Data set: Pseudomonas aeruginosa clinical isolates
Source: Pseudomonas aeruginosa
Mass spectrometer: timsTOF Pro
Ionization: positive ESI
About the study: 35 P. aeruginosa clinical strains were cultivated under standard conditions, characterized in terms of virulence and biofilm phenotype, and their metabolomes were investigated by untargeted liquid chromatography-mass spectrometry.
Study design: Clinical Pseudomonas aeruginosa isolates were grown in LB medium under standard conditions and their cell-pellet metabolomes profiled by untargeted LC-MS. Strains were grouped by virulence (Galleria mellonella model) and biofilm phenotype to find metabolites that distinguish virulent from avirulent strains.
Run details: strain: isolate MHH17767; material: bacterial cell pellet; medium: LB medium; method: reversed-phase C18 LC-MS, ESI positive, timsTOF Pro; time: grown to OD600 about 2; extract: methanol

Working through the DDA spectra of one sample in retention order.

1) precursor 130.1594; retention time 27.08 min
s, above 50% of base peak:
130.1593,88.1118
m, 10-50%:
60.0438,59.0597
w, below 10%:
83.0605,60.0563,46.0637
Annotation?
The ion is C8H20N+. Estimated probability 0.99.
Annotated peaks: m/z 130.1593 C8H20N+ (precursor) | m/z 88.1118 C5H14N+

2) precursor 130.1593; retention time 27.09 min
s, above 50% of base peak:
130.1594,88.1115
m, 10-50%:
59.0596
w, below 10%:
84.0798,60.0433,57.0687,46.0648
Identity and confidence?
The ion is C8H20N+. Likely class: Organonitrogen compounds. Estimated probability 0.99.
Annotated peaks: m/z 130.1594 C8H20N+ (precursor) | m/z 88.1115 C5H14N+ | m/z 46.0648 C2H8N+

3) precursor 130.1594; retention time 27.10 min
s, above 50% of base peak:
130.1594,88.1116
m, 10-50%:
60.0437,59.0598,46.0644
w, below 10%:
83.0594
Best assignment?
The ion is C8H20N+. Estimated probability 0.99.
Annotated peaks: m/z 130.1594 C8H20N+ (precursor) | m/z 88.1116 C5H14N+ | m/z 46.0644 C2H8N+

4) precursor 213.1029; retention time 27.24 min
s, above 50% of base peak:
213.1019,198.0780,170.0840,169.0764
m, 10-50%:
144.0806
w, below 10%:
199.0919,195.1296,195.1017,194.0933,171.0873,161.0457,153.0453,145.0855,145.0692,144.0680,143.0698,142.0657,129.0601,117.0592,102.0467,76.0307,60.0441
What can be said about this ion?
[M+H]+ of C13H12N2O. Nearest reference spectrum Harmine, COc1ccc2c(c1)[nH]c1c(C)nccc12; the fit is partial, so an isomer is as likely.
Annotated peaks: m/z 213.1019 C13H13N2O+ (precursor) | m/z 198.0780 C12H10N2O+• | m/z 170.0840 C11H10N2+• | m/z 169.0764 C11H9N2+ | m/z 144.0806 C10H10N+ | m/z 142.0657 C10H8N+

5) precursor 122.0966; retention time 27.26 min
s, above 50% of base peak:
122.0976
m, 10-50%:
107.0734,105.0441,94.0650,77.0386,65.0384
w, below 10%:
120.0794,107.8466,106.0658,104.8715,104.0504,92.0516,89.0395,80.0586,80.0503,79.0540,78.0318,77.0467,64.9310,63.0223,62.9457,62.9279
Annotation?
Ion C8H12N+, likely [M+H]+ of C8H11N; structure open. Estimated probability 0.96.
Annotated peaks: m/z 122.0976 C8H12N+ (precursor) | m/z 107.0734 C7H9N+• | m/z 106.0658 C7H8N+ | m/z 94.0650 C6H8N+ | m/z 80.0503 C5H6N+ | m/z 79.0540 C6H7+ | m/z 77.0386 C6H5+ | m/z 65.0384 C5H5+ | m/z 63.0223 C5H3+
Candidates for C8H11N [M+H]+, with the chance of each: 2,4,6-Trimethylpyridine, Cc1cc(C)nc(C)c1: 0.28 | 5-Ethyl-2-methylpyridine, CCc1ccc(C)nc1: 0.19 | N,N-Dimethylaniline, CN(C)c1ccccc1: 0.07 | something else: 0.46

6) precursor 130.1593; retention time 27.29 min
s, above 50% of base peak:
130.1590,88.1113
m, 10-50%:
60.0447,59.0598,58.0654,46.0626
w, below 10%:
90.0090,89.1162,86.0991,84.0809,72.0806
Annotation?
The ion is C8H20N+. Estimated probability 0.99.
Annotated peaks: m/z 130.1590 C8H20N+ (precursor) | m/z 88.1113 C5H14N+ | m/z 72.0806 C4H10N+ | m/z 58.0654 C3H8N+

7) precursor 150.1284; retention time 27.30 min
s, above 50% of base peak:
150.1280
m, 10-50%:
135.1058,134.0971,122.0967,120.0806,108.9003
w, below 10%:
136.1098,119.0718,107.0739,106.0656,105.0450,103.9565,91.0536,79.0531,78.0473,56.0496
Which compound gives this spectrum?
The ion is C10H16N+. Estimated probability 0.99.
Annotated peaks: m/z 150.1280 C10H16N+ (precursor) | m/z 134.0971 C9H12N+ | m/z 122.0967 C8H12N+ | m/z 120.0806 C8H10N+ | m/z 107.0739 C7H9N+• | m/z 106.0656 C7H8N+ | m/z 91.0536 C7H7+ | m/z 78.0473 C6H6+• | m/z 56.0496 C3H6N+

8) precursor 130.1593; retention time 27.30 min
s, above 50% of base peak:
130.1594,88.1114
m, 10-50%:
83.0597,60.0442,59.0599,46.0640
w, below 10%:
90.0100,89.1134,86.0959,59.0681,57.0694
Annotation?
The ion is C8H20N+. Likely class: Organonitrogen compounds. Estimated probability 0.99.
Annotated peaks: m/z 130.1594 C8H20N+ (precursor) | m/z 88.1114 C5H14N+ | m/z 86.0959 C5H12N+ | m/z 57.0694 C4H9+

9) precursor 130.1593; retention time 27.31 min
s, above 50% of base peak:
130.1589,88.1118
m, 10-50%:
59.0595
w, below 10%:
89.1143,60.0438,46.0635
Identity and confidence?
The ion is C8H20N+. Estimated probability 0.99.
Annotated peaks: m/z 130.1589 C8H20N+ (precursor) | m/z 88.1118 C5H14N+

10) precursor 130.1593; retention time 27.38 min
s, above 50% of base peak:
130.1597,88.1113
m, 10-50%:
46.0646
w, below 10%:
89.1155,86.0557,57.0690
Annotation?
The ion is C8H20N+. Likely class: Organonitrogen compounds. Estimated probability 1.00.
Annotated peaks: m/z 130.1597 C8H20N+ (precursor) | m/z 88.1113 C5H14N+ | m/z 57.0690 C4H9+ | m/z 46.0646 C2H8N+

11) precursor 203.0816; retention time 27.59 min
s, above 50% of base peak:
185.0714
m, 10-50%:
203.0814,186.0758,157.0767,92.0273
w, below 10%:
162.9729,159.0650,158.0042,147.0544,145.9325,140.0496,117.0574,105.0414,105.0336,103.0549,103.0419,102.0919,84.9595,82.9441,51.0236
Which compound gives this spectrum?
Ion C11H11N2O2+, likely [M+H]+ of C11H10N2O2; structure open. Estimated probability 0.90.
Annotated peaks: m/z 203.0814 C11H11N2O2+ (precursor) | m/z 185.0714 C11H9N2O+ | m/z 157.0767 C10H9N2+ | m/z 140.0496 C10H6N+ | m/z 105.0336 C7H5O+ | m/z 103.0549 C8H7+ | m/z 51.0236 C4H3+
Candidates for C11H10N2O2 [M+H]+, with the chance of each: Vasicinone, O=c1c2ccccc2nc2n1CCC2O: 0.35 | something else: 0.65

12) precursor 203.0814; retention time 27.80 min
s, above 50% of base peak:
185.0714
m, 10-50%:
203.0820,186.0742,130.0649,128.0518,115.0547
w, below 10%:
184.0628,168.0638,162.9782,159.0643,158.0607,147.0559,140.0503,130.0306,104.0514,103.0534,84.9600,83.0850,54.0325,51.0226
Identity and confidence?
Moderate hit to Vasicinone, O=c1c2ccccc2nc2n1CCC2O; C11H10N2O2 as [M+H]+. The formula is firmer than the structure.
Annotated peaks: m/z 203.0820 C11H11N2O2+ (precursor) | m/z 185.0714 C11H9N2O+ | m/z 158.0607 C10H8NO+ | m/z 147.0559 C8H7N2O+ | m/z 140.0503 C10H6N+ | m/z 130.0649 C9H8N+ | m/z 115.0547 C9H7+ | m/z 103.0534 C8H7+

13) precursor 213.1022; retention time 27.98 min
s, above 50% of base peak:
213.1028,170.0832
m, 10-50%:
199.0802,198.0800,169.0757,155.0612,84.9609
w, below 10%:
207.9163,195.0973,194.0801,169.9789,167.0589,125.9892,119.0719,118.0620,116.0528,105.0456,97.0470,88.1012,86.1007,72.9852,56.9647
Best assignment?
Ion C13H13N2O+, likely [M+H]+ of C13H12N2O; structure open. Estimated probability 1.00.
Annotated peaks: m/z 213.1028 C13H13N2O+ (precursor) | m/z 198.0800 C12H10N2O+• | m/z 170.0832 C11H10N2+• | m/z 169.0757 C11H9N2+ | m/z 155.0612 C10H7N2+ | m/z 105.0456 C6H5N2+
Candidates for C13H12N2O [M+H]+, with the chance of each: Harmine, COc1ccc2c(c1)[nH]c1c(C)nccc12: 0.35 | 6-Methoxyharman, COc1ccc2[nH]c3c(C)nccc3c2c1: 0.08 | something else: 0.57

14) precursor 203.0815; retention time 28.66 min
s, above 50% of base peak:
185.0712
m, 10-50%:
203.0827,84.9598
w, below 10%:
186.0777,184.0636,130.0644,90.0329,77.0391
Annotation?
C11H10N2O2, [M+H]+: Vasicinone or an isomer (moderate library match). O=c1c2ccccc2nc2n1CCC2O.
Annotated peaks: m/z 203.0827 C11H11N2O2+ (precursor) | m/z 185.0712 C11H9N2O+ | m/z 130.0644 C9H8N+

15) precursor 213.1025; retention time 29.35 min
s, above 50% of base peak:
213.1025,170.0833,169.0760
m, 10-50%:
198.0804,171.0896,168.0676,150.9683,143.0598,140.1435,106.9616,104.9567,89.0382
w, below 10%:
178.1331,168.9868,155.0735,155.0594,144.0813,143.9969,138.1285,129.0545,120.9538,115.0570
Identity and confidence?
Ion C13H13N2O+, likely [M+H]+ of C13H12N2O; structure open. Estimated probability 0.99.
Annotated peaks: m/z 213.1025 C13H13N2O+ (precursor) | m/z 170.0833 C11H10N2+• | m/z 169.0760 C11H9N2+ | m/z 168.0676 C11H8N2+• | m/z 155.0735 C11H9N+• | m/z 144.0813 C10H10N+ | m/z 143.0598 C9H7N2+ | m/z 89.0382 C7H5+
Candidates for C13H12N2O [M+H]+, with the chance of each: Harmine, COc1ccc2c(c1)[nH]c1c(C)nccc12: 0.35 | 6-Methoxyharman, COc1ccc2[nH]c3c(C)nccc3c2c1: 0.15 | 7-methoxy-1-methyl-2H-pyrido[3,4-b]indole, COc1ccc2c3cc[nH]c(C)c-3nc2c1: 0.07 | something else: 0.43

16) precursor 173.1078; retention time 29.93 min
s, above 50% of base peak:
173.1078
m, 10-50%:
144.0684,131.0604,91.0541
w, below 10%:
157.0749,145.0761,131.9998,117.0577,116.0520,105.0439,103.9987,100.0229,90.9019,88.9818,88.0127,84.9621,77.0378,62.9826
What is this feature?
The ion is C11H13N2+. Estimated probability 0.92.
Annotated peaks: m/z 173.1078 C11H13N2+ (precursor) | m/z 145.0761 C9H9N2+ | m/z 144.0684 C9H8N2+• | m/z 131.0604 C8H7N2+ | m/z 117.0577 C8H7N+• | m/z 105.0439 C6H5N2+ | m/z 91.0541 C7H7+ | m/z 77.0378 C6H5+

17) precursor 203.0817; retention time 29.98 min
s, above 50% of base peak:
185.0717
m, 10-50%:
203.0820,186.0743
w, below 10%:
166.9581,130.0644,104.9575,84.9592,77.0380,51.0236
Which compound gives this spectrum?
[M+H]+ of C11H10N2O2: Vasicinone, O=c1c2ccccc2nc2n1CCC2O, or an isomer much like it. Estimated probability 0.91.
Annotated peaks: m/z 203.0820 C11H11N2O2+ (precursor) | m/z 185.0717 C11H9N2O+ | m/z 130.0644 C9H8N+ | m/z 77.0380 C6H5+ | m/z 51.0236 C4H3+
Candidates for C11H10N2O2 [M+H]+, with the chance of each: Vasicinone, O=c1c2ccccc2nc2n1CCC2O: 0.42 | something else: 0.58
